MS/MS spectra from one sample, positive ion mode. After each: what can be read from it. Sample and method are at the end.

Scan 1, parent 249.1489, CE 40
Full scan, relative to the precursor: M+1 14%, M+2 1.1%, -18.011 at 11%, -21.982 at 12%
(81.070 37) C6H9+
(91.055 27) C7H7+
(95.086 36) C7H11+
(105.070 91) C8H9+
(107.086 57) C8H11+
(119.086 81) C9H11+
(131.086 43) C10H11+
(133.101 26) C10H13+
(145.102 80) C11H13+
(161.133 43) C12H17+ loss of C3H4O3
(163.112 65)
(185.132 32) C14H17+ loss of CH2O2 + H2O
(187.148 34) C14H19+ loss of CH2O3
(189.127 73) C13H17O+ loss of C2H4O2
(203.143 63) C14H19O+ loss of CH2O2
(221.153 28)
(231.138 100) C15H19O2+ loss of H2O
(249.148 81) C15H21O3+ precursor
Result: [M+H]+ of C15H20O3. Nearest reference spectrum parthenolide, O=C1OC2C(CCC(C)=CCCC3(C)OC23)C1=C; the fit is partial, so an isomer is as likely. (Lipids and lipid-like molecules / Prenol lipids). Elutes at 3.2 min.

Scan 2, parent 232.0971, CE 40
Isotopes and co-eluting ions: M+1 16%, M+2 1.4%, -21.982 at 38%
(79.055 4) C6H7+
(86.097 4)
(91.055 8) C7H7+
(103.055 13) C8H7+
(107.050 6) C7H7O+
(120.081 4)
(130.065 10)
(131.049 5) C9H7O+
(184.076 8) C12H10NO+ loss of CH4O2
(186.092 100) C12H12NO+ loss of CH2O2
(187.096 6)
Result: Level 3: related to the [M+H]+ ion of 3-phenyl-2-pyrrolylpropanoic acid, O=C(O)C(Cc1ccccc1)n1cccc1, with +O (+15.9949 Da). Formula C13H13NO3, [M+H]+. Treat the relationship as a lead only. Elutes at 3.2 min.

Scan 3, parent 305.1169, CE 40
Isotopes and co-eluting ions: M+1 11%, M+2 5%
(58.996 10) C2H3S+
(86.097 10) C5H12N+
(86.990 7) C3H3OS+
(100.022 39) C4H6NS+
(105.001 11) C3H5O2S+
(146.027 100) C5H8NO2S+
(164.071 4) C9H10NO2+
(180.102 8)
(259.112 13) C11H19N2O3S+ loss of CH2O2
(305.116 16) C12H21N2O5S+ precursor
Result: Ion C12H21N2O5S+, likely [M+H]+ of C12H20N2O5S; structure open. Class: Carboxylic acids and derivatives. Elutes at 3.2 min.

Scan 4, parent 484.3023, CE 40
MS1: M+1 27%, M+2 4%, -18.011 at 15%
(55.055 5)
(67.055 6) C5H7+
(83.061 12) C4H7N2+
(93.045 6) C5H5N2+
(95.061 11) C5H7N2+
(110.072 89) C5H8N3+
(112.087 5) C5H10N3+
(156.077 21) C6H10N3O2+
(420.286 7)
(438.297 15) C23H40N3O5+ loss of CH2O2
(466.291 6) C24H40N3O6+ loss of H2O
(484.302 100) C24H42N3O7+ precursor
Result: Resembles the [M+H]+ spectrum of a known compound (CCCCCCCCCCCC(=O)NC(Cc1c[nH]cn1)C(=O)O, m/z 338.2438); the precursor differs by +C6H10O4. Ion C24H42N3O7+, neutral C24H41N3O7. The link is tentative. Elutes at 3.2 min.

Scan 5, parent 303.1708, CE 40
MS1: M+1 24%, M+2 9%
(84.081 9) C5H10N+
(96.081 6) C6H10N+
(120.081 8) C8H10N+
(121.089 6)
(124.076 30) C7H10NO+
(138.091 8) C8H12NO+
(180.102 100) C10H14NO2+
(257.128 9)
(285.124 7)
(303.169 9) C17H23N2O3+ precursor
Result: Best ion formula, uncertain: C17H23N2O3+. Elutes at 3.3 min.

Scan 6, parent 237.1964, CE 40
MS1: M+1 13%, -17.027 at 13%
(67.055 2) C5H7+
(69.071 2) C5H9+
(79.055 2) C6H7+
(81.071 3) C6H9+
(84.081 2) C5H10N+
(91.055 2) C7H7+
(93.070 2) C7H9+
(95.050 1) C6H7O+
(95.086 3) C7H11+
(105.070 1) C8H9+
(107.086 2) C8H11+
(120.081 2) C8H10N+
(136.100 3) C8H12N2+•
(173.133 1) C13H17+ loss of CH8N2O
(180.126 3) C10H16N2O+•
(193.170 8) C12H21N2+ loss of C2H4O
(219.137 2)
(237.197 100) C14H25N2O+ precursor
Result: Formula C14H24N2O ([M+H]+), rings plus double bonds: 4. No structure assigned. Elutes at 3.3 min.

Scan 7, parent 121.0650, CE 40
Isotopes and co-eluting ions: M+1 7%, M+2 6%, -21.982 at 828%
(53.039 16) C4H5+ loss of C4H4O
(56.050 4)
(57.034 4) C3H5O+ loss of C5H4
(65.040 8) C5H5+ loss of C3H4O
(67.055 6) C5H7+ loss of C3H2O
(79.055 24) C6H7+ loss of C2H2O
(91.055 46) C7H7+ loss of CH2O
(93.053 8)
(93.070 62) C7H9+ loss of CO
(94.066 6)
(94.074 4)
(95.050 30) C6H7O+ loss of C2H2
(103.055 38) C8H7+ loss of H2O
(104.058 9)
(104.071 4)
(105.045 9)
(105.070 12)
(121.065 100) C8H9O+ precursor
Result: The ion is C8H9O+. Class: Benzene and substituted derivatives. Elutes at 3.3 min.

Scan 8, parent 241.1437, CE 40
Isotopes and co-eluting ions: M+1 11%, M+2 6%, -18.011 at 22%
(67.055 21) C5H7+
(69.034 37) C4H5O+
(69.071 31) C5H9+
(79.055 16) C6H7+
(81.070 26) C6H9+
(83.050 23) C5H7O+
(83.086 16) C6H11+
(93.070 37) C7H9+
(95.086 30) C7H11+
(105.070 100) C8H9+
(107.049 61) C7H7O+
(107.086 17) C8H11+
(111.081 31) C7H11O+
(129.055 20) C6H9O3+
(129.091 19) C7H13O2+
(157.086 24) C8H13O3+ loss of C5H8O
(195.140 20)
(241.147 75) C13H21O4+ precursor
Result: Ion C13H21O4+, likely [M+H]+ of C13H20O4; structure open. Elutes at 3.3 min.

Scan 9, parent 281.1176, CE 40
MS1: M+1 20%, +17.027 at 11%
(79.055 4) C6H7+
(84.081 6)
(105.070 4) C8H9+
(107.049 100) C7H7O+
(133.065 24) C9H9O+
(144.057 4)
(145.065 23) C10H9O+
(159.080 5) C11H11O+
(161.060 30) C10H9O2+
(187.075 21) C12H11O2+ loss of C6H6O
(191.086 5) C15H11+ loss of C3H6O3
(219.080 9) C16H11O+ loss of C2H6O2
(237.091 14) C16H13O2+ loss of C2H4O
(239.107 8) C16H15O2+ loss of C2H2O
(263.070 9)
(263.106 16) C18H15O2+ loss of H2O
(281.117 96) C18H17O3+ precursor
Result: The ion is C18H17O3+. Elutes at 3.3 min.

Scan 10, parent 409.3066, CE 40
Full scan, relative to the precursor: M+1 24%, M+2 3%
(70.066 8) C4H8N+
(72.082 3) C4H10N+
(81.071 2) C6H9+
(84.081 5) C5H10N+
(86.097 4) C5H12N+
(137.046 3)
(149.108 28) C9H13N2+
(150.115 17) C9H14N2+•
(163.123 5) C10H15N2+
(164.131 2)
(175.123 3) C11H15N2+
(177.139 6) C11H17N2+
(221.165 11) C13H21N2O+
(277.191 9) C16H25N2O2+
(373.286 8) C23H37N2O2+ loss of 2 H2O
(391.297 53) C23H39N2O3+ loss of H2O
(392.298 4)
(409.307 100) C23H41N2O4+ precursor
Result: Best ion formula, uncertain: C23H41N2O4+. Elutes at 3.3 min.

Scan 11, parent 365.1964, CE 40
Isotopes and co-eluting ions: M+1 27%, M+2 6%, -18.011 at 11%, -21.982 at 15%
(81.071 23) C6H9+
(84.081 25)
(95.086 23) C7H11+
(105.070 34) C8H9+
(143.086 30) C11H11+
(155.085 21) C12H11+
(157.101 27) C12H13+
(183.117 20) C14H15+
(219.174 20) C15H23O+
(237.163 25)
(243.175 36) C17H23O+
(255.175 34) C18H23O+
(271.169 44) C18H23O2+ loss of C2H6O4
(283.170 42) C19H23O2+ loss of CH6O4
(301.181 100) C19H25O3+ loss of CH2O2 + H2O
(329.174 20)
(347.186 27) C20H27O5+ loss of H2O
(365.201 20) C20H29O6+ precursor
Result: Ion C20H29O6+; neutral C20H28O6, RDBE 7; structure open. Elutes at 3.3 min.

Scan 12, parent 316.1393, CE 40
(67.055 5) C5H7+
(69.071 11) C5H9+
(70.066 11) C4H8N+
(79.055 5) C6H7+
(81.071 6) C6H9+
(84.081 12) C5H10N+
(86.097 23) C5H12N+
(107.050 6) C7H7O+
(114.055 7) C5H8NO2+
(126.055 19) C6H8NO2+
(140.071 16) C7H10NO2+
(157.134 8)
(182.118 71) C10H16NO2+
(186.077 8) C8H12NO4+
(228.123 8) C11H18NO4+ loss of C3H4O3
(234.113 13) C13H16NO3+ loss of CH6O4
(252.123 15) C13H18NO4+ loss of CH2O2 + H2O
(270.134 100) C13H20NO5+ loss of CH2O2
Result: Ion C14H22NO7+, likely [M+H]+ of C14H21NO7; structure open. Elutes at 3.3 min.

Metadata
Source: Mus musculus
Instrument: ABI Sciex 5600 TripleTOF
Treatment: ovariectomy plus saline injection
Material: Feces
This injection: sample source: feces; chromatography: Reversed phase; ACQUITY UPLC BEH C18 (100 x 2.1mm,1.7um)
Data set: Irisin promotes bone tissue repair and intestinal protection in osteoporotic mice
